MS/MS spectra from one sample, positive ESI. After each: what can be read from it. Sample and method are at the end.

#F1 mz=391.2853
355.2639 100 C24H35O2+; 159.1173 58 C12H15+; 161.1331 37 C12H17+; 147.1175 31 C11H15+; 356.2674 26; 173.1333 24 C13H17+; 135.1175 24 C10H15+; 145.1021 20 C11H13+; 133.1019 20 C10H13+; 213.1644 19 C16H21+; 199.1486 18 C15H19+; 337.2539 16 C24H33O+; 185.1331 16 C14H17+; 149.1331 14 C11H17+; 121.1019 14 C9H13+; 195.1389 13 C12H19O2+; 177.1280 13 C12H17O+; 119.0862 12 C9H11+; 107.0862 12 C8H11+; 175.1491 12 C13H19+; 254.2037 11 C19H26+•; 109.1019 11 C8H13+; 105.0707 10 C8H9+; 193.1233 10 C12H17O2+; 227.1797 10 C17H23+; 131.0862 10 C10H11+; 95.0867 9 C7H11+; 160.1209 9
Result: C24H39O4+; most likely C24H38O4 as [M+H]+. No structure assigned. Likely class: Steroids and steroid derivatives. RT 4.9 min.
Candidates, with the chance of each: CC(CCC(=O)O)C1CCC2C3CC(=O)C4CC(O)CCC4(C)C3CCC12C as [M+H]+: 0.16; 3beta,7beta-Dihydroxychol-5-en-24-oic Acid, CC(CCC(=O)O)C1CCC2C3C(O)C=C4CC(O)CCC4(C)C3CCC12C as [M+H]+: 0.06; Muricholic acid, CC(CCC(=O)O)C1CCC2C3C(O)C(O)C4CC(O)CCC4(C)C3CCC12C as [M+H-H2O]+: 0.04; 12alpha-hydroxy-3-oxo-5beta-cholan-24-oate, CC(CCC(=O)O)C1CCC2C3CCC4CC(=O)CCC4(C)C3CC(O)C12C as [M+H]+: 0.04; not listed: 0.70

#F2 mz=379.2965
379.2957 100 C22H39N2O3+ (precursor); 362.2698 32 C22H36NO3+; 344.2587 29 C22H34NO2+; 361.2849 19 C22H37N2O2+; 245.1898 12 C17H25O+; 95.0868 11 C7H11+; 72.0811 10 C4H10N+; 109.1026 10 C8H13+; 227.1797 8; 147.0816 7 C10H11O+; 93.0710 7 C7H9+; 133.1020 7 C10H13+; 255.1746 7; 203.1805 7 C15H23+; 147.1182 6 C11H15+; 194.1180 6 C11H16NO2+; 273.1867 6; 119.0855 6 C9H11+; 81.0698 6 C6H9+; 363.2722 6; 154.0871 6 C8H12NO2+; 345.2602 6; 157.1015 6 C12H13+; 107.0857 6 C8H11+; 171.1188 6; 263.1998 6; 113.0611 6 C6H9O2+; 149.1334 5 C11H17+
Result: The ion is C22H39N2O3+. RT 4.9 min.

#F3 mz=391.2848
355.2635 100 C24H35O2+; 159.1175 60 C12H15+; 133.1019 24 C10H13+; 356.2665 24; 337.2540 22 C24H33O+; 145.1017 20 C11H13+; 147.1172 19 C11H15+; 161.1331 19 C12H17+; 373.2742 18 C24H37O3+; 199.1490 16 C15H19+; 173.1334 15 C13H17+; 135.1172 14 C10H15+; 213.1640 14 C16H21+; 105.0706 13 C8H9+; 131.0865 11 C10H11+; 195.1385 10 C12H19O2+; 177.1278 10 C12H17O+; 119.0862 10 C9H11+; 121.1016 10 C9H13+; 107.0863 10 C8H11+; 160.1216 9; 185.1336 8 C14H17+; 319.2423 8 C24H31+; 95.0861 8 C7H11+; 187.1484 7 C14H19+; 157.1018 7 C12H13+; 175.1482 7 C13H19+; 109.1016 7 C8H13+
Result: The ion is C24H39O4+. Likely class: Steroids and steroid derivatives. RT 5.1 min.

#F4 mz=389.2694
371.2591 100 C24H35O3+; 159.1173 33 C12H15+; 372.2624 29; 353.2479 28 C24H33O2+; 145.1019 26 C11H13+; 173.1340 21 C13H17+; 147.1179 21 C11H15+; 119.0870 20 C9H11+; 213.1658 20 C16H21+; 107.0862 18 C8H11+; 133.1022 18 C10H13+; 157.1030 17; 199.1500 16 C15H19+; 355.2643 16; 254.2009 16; 171.1164 15; 261.1492 15 C16H21O3+; 121.1023 14 C9H13+; 211.1484 14 C16H19+; 253.1962 14 C19H25+; 197.1329 14 C15H17+; 185.1342 11 C14H17+; 227.1796 11 C17H23+; 252.1899 10 C19H24+•; 135.1183 10 C10H15+; 161.1329 10 C12H17+; 93.0708 9 C7H9+; 335.2380 9 C24H31O+
Result: The ion is C24H37O4+. Likely class: Steroids and steroid derivatives. RT 4.7 min.

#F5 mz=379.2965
379.2957 100 C22H39N2O3+ (precursor); 344.2596 41 C22H34NO2+; 362.2704 33 C22H36NO3+; 245.1905 31 C17H25O+; 95.0865 31 C7H11+; 159.1176 30 C12H15+; 109.1032 28; 147.1169 26 C11H15+; 107.0858 25 C8H11+; 119.0859 25 C9H11+; 253.1952 25 C19H25+; 145.1008 23; 133.1010 22 C10H13+; 341.2493 20; 97.0658 20 C6H9O+; 327.2295 19; 72.0824 19; 361.2849 19 C22H37N2O2+; 143.0862 18 C11H11+; 157.1023 18 C12H13+; 147.0812 18 C10H11O+; 163.0761 16 C10H11O2+; 175.0752 16 C11H11O2+; 273.1867 15; 91.0538 15 C7H7+; 121.1016 15 C9H13+; 137.0966 15 C9H13O+; 105.0707 14 C8H9+
Result: Ion formula probably C22H39N2O3+. RT 4.9 min.

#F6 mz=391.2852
355.2637 100 C24H35O2+; 159.1176 62 C12H15+; 161.1332 36 C12H17+; 147.1173 35 C11H15+; 337.2534 28 C24H33O+; 173.1329 26 C13H17+; 356.2669 25; 135.1178 24 C10H15+; 145.1015 23 C11H13+; 133.1020 22 C10H13+; 199.1492 21 C15H19+; 213.1645 18 C16H21+; 185.1333 15 C14H17+; 121.1017 15 C9H13+; 119.0862 15 C9H11+; 149.1329 15 C11H17+; 107.0861 13 C8H11+; 177.1282 13 C12H17O+; 109.1015 13 C8H13+; 195.1388 13 C12H19O2+; 105.0707 13 C8H9+; 131.0863 12 C10H11+; 175.1489 11 C13H19+; 254.2036 11 C19H26+•; 227.1798 10 C17H23+; 193.1226 10 C12H17O2+; 255.2101 10; 319.2430 10 C24H31+
Result: C24H39O4+; most likely C24H38O4 as [M+H]+. No structure assigned. Likely class: Steroids and steroid derivatives. RT 5.0 min.
Candidates, with the chance of each: CC(CCC(=O)O)C1CCC2C3CC(=O)C4CC(O)CCC4(C)C3CCC12C as [M+H]+: 0.16; 3beta,7beta-Dihydroxychol-5-en-24-oic Acid, CC(CCC(=O)O)C1CCC2C3C(O)C=C4CC(O)CCC4(C)C3CCC12C as [M+H]+: 0.06; Muricholic acid, CC(CCC(=O)O)C1CCC2C3C(O)C(O)C4CC(O)CCC4(C)C3CCC12C as [M+H-H2O]+: 0.04; 12alpha-hydroxy-3-oxo-5beta-cholan-24-oate, CC(CCC(=O)O)C1CCC2C3CCC4CC(=O)CCC4(C)C3CC(O)C12C as [M+H]+: 0.04; not listed: 0.70

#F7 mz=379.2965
344.2592 100 C22H34NO2+; 361.2856 84 C22H37N2O2+; 147.0811 43 C10H11O+; 163.0759 42 C10H11O2+; 245.1910 39 C17H25O+; 175.0762 38 C11H11O2+; 273.1857 36; 151.0761 27 C9H11O2+; 175.1126 25 C12H15O+; 255.1754 22; 161.0970 21 C11H13O+; 227.1805 20; 345.2625 20; 203.1077 18 C13H15O2+; 362.2885 18; 185.0969 17 C13H13O+; 189.0917 17 C12H13O2+; 171.1175 17 C13H15+; 129.0704 16 C10H9+; 157.1020 16 C12H13+; 81.0706 16 C6H9+; 290.2125 16 C18H28NO2+; 135.0810 15 C9H11O+; 123.1174 13 C9H15+; 143.0862 13 C11H11+; 72.0818 12 C4H10N+; 189.1281 12 C13H17O+; 199.1125 11 C14H15O+
Result: Ion formula probably C22H39N2O3+. RT 5.0 min.

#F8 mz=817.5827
355.2641 100 C24H35O2+; 373.2744 60 C24H37O3+; 356.2675 27; 374.2779 17; 337.2538 11 C24H33O+; 159.1177 5 C12H15+; 357.2707 3; 391.2845 3
Result: The ion is C48H81O10+. Likely class: Steroids and steroid derivatives. RT 4.9 min.
Candidates for C24H40O5 [2M+H]+, with the chance of each: cholic acid, CC(CCC(=O)O)C1CCC2C3C(O)CC4CC(O)CCC4(C)C3CC(O)C12C: 0.30; not listed: 0.70

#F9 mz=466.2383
225.1606 100 C12H21N2O2+; 181.1348 53 C10H17N2O+; 169.1343 25 C9H17N2O+; 279.1712 18 C15H23N2O3+; 86.0973 18 C5H12N+; 253.1559 15 C13H21N2O3+; 124.1128 14 C8H14N+; 160.0796 13 C7H14NOS+; 273.1633 13; 112.0767 12 C6H10NO+; 226.1629 12; 209.1286 11 C11H17N2O2+; 166.0883 8; 182.1372 6; 317.1881 6 C18H25N2O3+; 172.1152 6 C9H18NS+; 126.1284 6 C8H16N+; 139.0869 6 C7H11N2O+; 229.1370 5 C11H21N2OS+; 113.0715 5 C5H9N2O+; 253.1944 4; 211.1492 3
Result: C23H36N3O5S+; most likely C23H35N3O5S as [M+H]+. No structure assigned. RT 4.8 min.

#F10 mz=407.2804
371.2584 100 C24H35O3+; 372.2615 25; 353.2505 22 C24H33O2+; 145.1022 21 C11H13+; 159.1180 19 C12H15+; 213.1650 17 C16H21+; 339.2340 17; 254.2022 16; 157.1006 14; 197.1331 14 C15H17+; 147.1180 13 C11H15+; 121.1014 13 C9H13+; 257.1527 13; 185.1334 13 C14H17+; 105.0698 13 C8H9+; 199.1489 12 C15H19+; 119.0851 12 C9H11+; 211.1487 11 C16H19+; 143.0857 11; 173.1337 11 C13H17+; 107.0862 11 C8H11+; 161.1317 11; 133.1014 10 C10H13+; 255.2144 10; 135.1180 10 C10H15+; 171.1185 9 C13H15+; 239.1797 8; 95.0865 8 C7H11+
Result: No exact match. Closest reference: Muricholic acid, CC(CCC(=O)O)C1CCC2C3C(O)C(O)C4CC(O)CCC4(C)C3CCC12C ([M+H-H2O]+ 391.2843), shifted by +15.9949 (+O). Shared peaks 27, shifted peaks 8. That gives C24H39O5+. Probably an extra oxygen (hydroxylated or oxidized form); the site is not known. The formula is firmer than the structure. RT 4.7 min.

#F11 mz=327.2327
253.1958 100 C19H25+; 145.1016 69 C11H13+; 159.1176 51 C12H15+; 254.2021 45; 327.2328 44 C22H31O2+ (precursor); 239.1810 35 C18H23+; 171.1171 32 C13H15+; 157.1037 28; 143.0868 23 C11H11+; 147.1175 23 C11H15+; 197.1327 22 C15H17+; 119.0866 21 C9H11+; 133.1022 18 C10H13+; 199.1487 17 C15H19+; 93.0703 17 C7H9+; 173.1324 16 C13H17+; 107.0864 16 C8H11+; 131.0863 16 C10H11+; 185.1341 15 C14H17+; 281.2278 13 C21H29+; 105.0706 12 C8H9+; 95.0855 12 C7H11+; 135.1182 11 C10H15+; 217.1235 11 C14H17O2+; 172.1217 10; 123.0820 10 C8H11O+; 211.1472 9; 213.1634 9 C16H21+
Result: The ion is C22H31O2+. RT 4.9 min.

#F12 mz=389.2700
371.2577 100 C24H35O3+; 353.2480 92 C24H33O2+; 253.1965 67 C19H25+; 147.1178 59 C11H15+; 145.1019 56 C11H13+; 159.1179 54 C12H15+; 211.1491 51 C16H19+; 119.0872 48; 133.1018 45 C10H13+; 185.1330 43 C14H17+; 161.1343 41 C12H17+; 107.0861 39 C8H11+; 197.1323 38 C15H17+; 213.1643 37 C16H21+; 157.1013 35 C12H13+; 171.1166 35 C13H15+; 252.1895 32 C19H24+•; 354.2498 30; 121.1008 27 C9H13+; 255.2104 27 C19H27+; 335.2370 26 C24H31O+; 143.0860 25 C11H11+; 109.1009 25 C8H13+; 199.1491 24 C15H19+; 271.2049 24; 183.1175 24 C14H15+; 372.2611 24; 229.1592 24 C16H21O+
Result: The ion is C24H37O4+. Likely class: Steroids and steroid derivatives. RT 4.7 min.

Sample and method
Source: Mus musculus
Mass spectrometer: maXis
Preparation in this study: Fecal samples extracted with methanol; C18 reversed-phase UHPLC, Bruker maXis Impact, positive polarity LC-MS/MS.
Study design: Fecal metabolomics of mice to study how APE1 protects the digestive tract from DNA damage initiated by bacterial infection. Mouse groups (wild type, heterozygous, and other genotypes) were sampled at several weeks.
This injection: extract: methanol; method: C18 RP-UHPLC, positive mode, maXis Impact; material: feces
Project: SEED Mouse Fecal
Keywords: mouse, fecal, SEED
